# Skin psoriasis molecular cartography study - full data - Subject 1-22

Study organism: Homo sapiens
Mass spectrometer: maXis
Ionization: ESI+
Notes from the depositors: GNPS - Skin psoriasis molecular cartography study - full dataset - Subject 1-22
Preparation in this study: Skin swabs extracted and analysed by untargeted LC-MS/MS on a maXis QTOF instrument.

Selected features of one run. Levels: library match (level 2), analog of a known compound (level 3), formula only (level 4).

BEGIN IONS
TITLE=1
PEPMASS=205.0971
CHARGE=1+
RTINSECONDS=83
118.065 4 C8H8N+
144.081 4 C10H10N+
146.061 24 C9H8NO+
159.092 7 C10H11N2+
188.071 100 C11H10NO2+
189.072 9
205.097 29 precursor
END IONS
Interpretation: Neutral formula C11H12N2O2 ([M+H]+); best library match Tryptophan, SMILES NC(Cc1c[nH]c2ccccc12)C(=O)O. Ambiguous: O=C(O)CNCc1c[nH]c2ccccc12 fits too.

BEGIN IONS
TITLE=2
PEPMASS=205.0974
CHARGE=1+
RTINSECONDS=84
132.082 4 C9H10N+
144.082 5 C10H10N+
146.060 17 C9H8NO+
159.092 5 C10H11N2+
188.071 100 C11H10NO2+
189.075 13
205.096 27 precursor
END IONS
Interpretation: [M+H]+, C11H12N2O2, NC(Cc1c[nH]c2ccccc12)C(=O)O, Tryptophan [level 2] The isomer O=C(O)CNCc1c[nH]c2ccccc12 fits about as well.

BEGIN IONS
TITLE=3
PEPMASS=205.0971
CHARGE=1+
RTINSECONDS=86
144.081 8 C10H10N+
146.060 30 C9H8NO+
159.093 6
170.060 5 C11H8NO+
188.071 100 C11H10NO2+
189.072 11
205.096 23 precursor
END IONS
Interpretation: [M+H]+ of Tryptophan (C11H12N2O2); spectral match. NC(Cc1c[nH]c2ccccc12)C(=O)O The spectrum does not separate it from O=C(O)CNCc1c[nH]c2ccccc12.

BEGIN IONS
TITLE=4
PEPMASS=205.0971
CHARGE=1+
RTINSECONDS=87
146.060 23 C9H8NO+
188.071 100 C11H10NO2+
189.073 11
205.097 26 precursor
END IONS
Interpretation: [M+H]+ of Tryptophan (C11H12N2O2); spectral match. NC(Cc1c[nH]c2ccccc12)C(=O)O Ambiguous: O=C(O)CNCc1c[nH]c2ccccc12 fits too.

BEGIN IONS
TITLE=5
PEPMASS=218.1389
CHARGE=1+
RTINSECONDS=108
97.099 8
99.045 7 C5H7O2+
124.112 5 C8H14N+
125.060 6 C7H9O2+
135.080 6 C9H11O+
137.097 8 C9H13O+
141.088 8
144.090 5
155.106 10 C9H15O2+
156.083 5
157.089 6
165.088 11
171.137 6
183.102 100 C10H15O3+
184.113 14
200.092 6
201.111 7 C10H17O4+
218.139 11 precursor
END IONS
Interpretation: The ion is C10H20NO4+. Estimated probability 0.97.

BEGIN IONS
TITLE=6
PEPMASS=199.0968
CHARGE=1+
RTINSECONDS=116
99.045 10 C5H7O2+
100.047 10
111.043 11 C6H7O2+
111.113 11
125.058 7
138.065 9
139.075 8 C8H11O2+
141.099 11
153.090 13 C9H13O2+
155.101 12
165.049 8
181.085 100 C10H13O3+
181.117 10
182.089 10
182.996 10
183.066 10 C9H11O4+
183.102 46
199.095 73 precursor
END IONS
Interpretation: The ion is C10H15O4+. Estimated probability 0.96.

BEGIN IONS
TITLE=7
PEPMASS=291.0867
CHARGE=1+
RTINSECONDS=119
123.043 44 C7H7O2+
137.060 5 C8H9O2+
139.040 100 C7H7O3+
140.041 10
147.044 12 C9H7O2+
151.044 4
161.059 6 C10H9O2+
165.054 34 C9H9O3+
166.058 5
179.070 7 C10H11O3+
189.050 6
207.064 8 C11H11O4+
249.076 5 C13H13O5+
273.074 5 C15H13O5+
291.087 82 precursor
END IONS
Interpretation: Level 2: epicatechin | C15H14O6 | [M+H]+ | Oc1cc(O)c2c(c1)OC(c1ccc(O)c(O)c1)C(O)C2 Ambiguous: 3`,4,4`,5,7-Pentahydroxyflavan (Oc1cc(O)c2c(c1)OC(c1ccc(O)c(O)c1)CC2O) fits too.

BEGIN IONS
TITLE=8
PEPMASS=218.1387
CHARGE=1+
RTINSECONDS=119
99.043 4
123.082 5 C8H11O+
125.059 4 C7H9O2+
125.096 6 C8H13O+
137.098 5
144.078 15
165.090 12 C10H13O2+
167.107 5
183.102 100 C10H15O3+
184.104 14
201.110 22
218.139 13 precursor
END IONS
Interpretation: C10H20NO4+; most likely C10H16O4 as [M+NH4]+. No structure assigned. Estimated probability 0.95.
Chance of each structure for C10H16O4 [M+NH4]+: 6,9-dioxo-decanoic acid, CC(=O)CCC(=O)CCCCC(=O)O (32%); 2-[1-(carboxymethyl)cyclohexyl]acetic acid, O=C(O)CC1(CC(=O)O)CCCCC1 (5%); none of these (63%)

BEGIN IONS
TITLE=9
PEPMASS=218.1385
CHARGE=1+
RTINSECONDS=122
99.044 6 C5H7O2+
141.091 5 C8H13O2+
153.093 4
165.090 16 C10H13O2+
183.102 100 C10H15O3+
184.106 4
199.133 4
201.112 39 C10H17O4+
202.118 4
218.139 26 precursor
END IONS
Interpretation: The ion is C10H20NO4+. Estimated probability 1.00.

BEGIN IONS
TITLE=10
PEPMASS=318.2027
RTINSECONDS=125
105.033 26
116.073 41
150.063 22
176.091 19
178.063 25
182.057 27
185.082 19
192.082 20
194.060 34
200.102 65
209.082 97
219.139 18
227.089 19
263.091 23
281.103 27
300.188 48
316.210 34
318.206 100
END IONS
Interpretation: Unknown.

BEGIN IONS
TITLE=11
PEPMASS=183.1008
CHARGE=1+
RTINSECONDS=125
85.027 7
93.072 7
95.086 6 C7H11+
97.065 6 C6H9O+
119.084 10
123.079 21 C8H11O+
125.060 16 C7H9O2+
125.096 7 C8H13O+
126.061 11
137.061 6 C8H9O2+
147.084 10
153.055 10 C8H9O3+
155.105 6
159.968 10
165.092 30 C10H13O2+
166.099 6 C10H14O2+•
167.072 14
183.103 100 precursor
END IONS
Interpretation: The ion is C10H15O3+. Estimated probability 0.99.

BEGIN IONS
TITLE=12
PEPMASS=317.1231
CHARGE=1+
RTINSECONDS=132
105.035 19 C7H5O+
133.100 9
149.060 86 C9H9O2+
150.063 9
159.115 9
181.081 9
182.059 27
194.059 32 C10H10O4+•
197.080 35 C10H13O4+
200.105 9
209.080 100 C11H13O4+
219.102 10 C13H15O3+
227.090 42 C11H15O5+
251.092 15 C13H15O5+
263.088 17
263.130 11
281.101 56 C14H17O6+
300.185 11
END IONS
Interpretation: The ion is C14H21O8+. Possibly formed in the source. Estimated probability 0.98.

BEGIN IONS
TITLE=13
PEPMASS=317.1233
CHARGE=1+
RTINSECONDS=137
102.092 26
149.059 100 C9H9O2+
150.064 28
167.067 17
179.067 18
181.088 21
182.056 43 C9H10O4+•
194.056 78 C10H10O4+•
195.062 19
197.080 95 C10H13O4+
209.081 90 C11H13O4+
210.081 29
227.093 69
235.100 20
251.094 26
263.091 80 C14H15O5+
281.101 68 C14H17O6+
315.201 20
END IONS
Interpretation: The ion is C14H21O8+. Possibly formed in the source. Estimated probability 0.98.

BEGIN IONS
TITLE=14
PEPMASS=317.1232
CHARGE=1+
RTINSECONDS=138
149.060 49 C9H9O2+
170.059 9
178.064 17
182.060 21
185.081 11 C9H13O4+
194.059 49 C10H10O4+•
195.064 10
197.082 56
209.081 100 C11H13O4+
210.084 15
227.091 43 C11H15O5+
235.093 17
251.089 25
263.093 23
281.102 82 C14H17O6+
282.107 10
299.113 11 C14H19O7+
315.206 13
END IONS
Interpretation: The ion is C14H21O8+. Possibly formed in the source. Estimated probability 0.98.

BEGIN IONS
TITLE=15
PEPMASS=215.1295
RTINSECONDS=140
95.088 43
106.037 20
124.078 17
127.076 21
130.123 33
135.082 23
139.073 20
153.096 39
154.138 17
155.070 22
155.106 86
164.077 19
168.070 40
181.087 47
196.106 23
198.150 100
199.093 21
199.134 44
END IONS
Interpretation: Not annotated.

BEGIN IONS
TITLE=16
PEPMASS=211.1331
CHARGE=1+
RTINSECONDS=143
81.071 14 C6H9+
99.044 55 C5H7O2+
109.065 37 C7H9O+
109.102 14
123.052 11
127.082 11
133.101 11 C10H13+
135.082 12
149.060 73 C9H9O2+
149.092 13
151.108 18
153.092 62 C9H13O2+
154.093 15
165.098 11
169.123 42 C10H17O2+
193.134 17
195.119 19
211.133 100 precursor
END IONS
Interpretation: The ion is C12H19O3+. Estimated probability 0.98.

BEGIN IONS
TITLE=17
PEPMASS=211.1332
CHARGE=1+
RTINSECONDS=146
99.044 62 C5H7O2+
105.051 13
109.101 19 C8H13+
110.106 15
133.100 31 C10H13+
135.083 12
149.060 96 C9H9O2+
151.076 13 C9H11O2+
151.108 25
152.082 14 C9H12O2+•
153.091 62 C9H13O2+
169.121 23
175.142 14
192.140 12
192.165 14
193.122 36 C12H17O2+
195.127 37
211.133 100 precursor
END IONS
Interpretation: The ion is C12H19O3+. Estimated probability 0.99.

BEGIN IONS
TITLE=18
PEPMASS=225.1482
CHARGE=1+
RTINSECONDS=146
85.030 14
99.045 10 C5H7O2+
113.058 8
123.116 62 C9H15+
131.086 10 C10H11+
139.110 11
147.080 11 C10H11O+
149.098 25
155.066 9
165.129 8
180.101 8
190.096 12
207.102 13
207.139 100 C13H19O2+
208.140 13
209.083 10
209.154 16
225.148 44 precursor
END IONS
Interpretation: The ion is C13H21O3+. Estimated probability 0.98.

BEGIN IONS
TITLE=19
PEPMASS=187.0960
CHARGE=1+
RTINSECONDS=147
93.072 4
95.049 3 C6H7O+
95.085 15 C7H11+
105.069 4 C8H9+
109.063 3
111.078 4
123.081 61 C8H11O+
133.067 5
135.083 8
141.090 20 C8H13O2+
142.092 5
151.076 36 C9H11O2+
152.079 4
153.093 7
169.084 33
170.093 6
171.101 37
187.096 100 precursor
END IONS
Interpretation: C9H15O4+; most likely C9H14O4 as [M+H]+. No structure assigned. Estimated probability 0.92.

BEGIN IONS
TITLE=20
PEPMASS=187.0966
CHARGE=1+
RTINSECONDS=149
95.085 26 C7H11+
101.025 6
105.068 4
107.085 5 C8H11+
109.102 3 C8H13+
111.079 9
113.058 3 C6H9O2+
123.081 83 C8H11O+
124.084 7
133.102 5
141.090 30 C8H13O2+
151.077 18
153.096 20
159.102 12 C8H15O3+
169.087 65 C9H13O3+
170.094 16
171.101 23
187.095 100 precursor
END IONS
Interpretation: The ion is C9H15O4+. Estimated probability 1.00.
